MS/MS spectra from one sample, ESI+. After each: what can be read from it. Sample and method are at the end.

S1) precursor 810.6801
- strong, > 10 %: 630.618 [C42H80NO2+ (loss of C6H12O6)] / 264.269 [C18H34N+] / 252.269 [C17H34N+]
- weak, ≤ 10 %: 648.629 / 632.633 [C42H82NO2+ (loss of C6H10O6)] / 618.618 / 384.384 / 292.300 [C20H38N+] / 282.279 [C18H36NO+] / 266.284 / 184.073
Assignment: hexosylceramide; HexCer 18:1;O2/24:1; C48H91NO8; [M+H]+. Double-bond positions are not determined. RT = 63.3 min

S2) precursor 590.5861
- strong, > 10 %: 282.279 [C18H36NO+] / 264.269 [C18H34N+] / 252.269 [C17H34N+] / 250.253 [C17H32N+]
- weak, ≤ 10 %: 326.341 / 278.284 / 268.263
Assignment: ceramide; Cer 18:1;O2/21:0; C39H77NO3; [M+H-H2O]+. RT = 63.4 min

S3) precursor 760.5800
- strong, > 10 %: 742.835 / 741.820 / 397.490 / 396.467 / 395.439 / 394.439 [C27H56N+] / 393.440 / 392.333 [C28H42N+] / 366.373 [C24H48NO+] / 365.388 / 364.388 / 184.074 [C5H15NO4P+]
- weak, ≤ 10 %: 368.416 / 184.794
Assignment: [M+H]+ of PC 34:1, C42H82NO8P (rule-based lipid annotation). Only the total of carbons and double bonds is known. RT = 63.4 min

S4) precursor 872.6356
- strong, > 10 %: 687.624 / 185.075 / 184.073 [C5H15NO4P+] / 109.101 [C8H13+] / 95.086 [C7H11+]
- weak, ≤ 10 %: 725.183 / 352.286 [C21H38NO3+] / 342.825 / 186.078 / 135.116 [C10H15+] / 125.000 [C2H6O4P+] / 123.117 [C9H15+] / 121.101 [C9H13+] / 97.101 [C7H13+]
Assignment: Likely formula C48H90NO10P ([M+H]+, ion C48H91NO10P+). Likely class: Glycerophospholipids. RT = 63.5 min

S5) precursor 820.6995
- strong, > 10 %: 292.300 [C20H38N+] / 282.279 [C18H36NO+] / 264.269 [C18H34N+] / 252.268 [C17H34N+]
- weak, ≤ 10 %: 820.700 [precursor] / 658.649 [C44H84NO2+ (loss of C6H10O5)] / 642.654 [C44H84NO+ (loss of C6H10O6)] / 640.638 [C44H82NO+ (loss of C6H12O6)] / 628.638 / 310.310 [C20H40NO+] / 280.300 [C19H38N+]
Assignment: Likely formula C50H95NO8 ([M+H-H2O]+, ion C50H94NO7+). RT = 63.9 min

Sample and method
Source: Homo sapiens
Acquired on: LTQ Orbitrap Velos
Preparation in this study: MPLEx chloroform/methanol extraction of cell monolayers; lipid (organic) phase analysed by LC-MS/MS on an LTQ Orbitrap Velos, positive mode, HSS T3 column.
Sample metadata: time: 24 h; material: primary human airway epithelial cells; treatment: mock infection; method: lipidomics LC-MS/MS positive mode, HSS T3 column, LTQ Orbitrap Velos
Study: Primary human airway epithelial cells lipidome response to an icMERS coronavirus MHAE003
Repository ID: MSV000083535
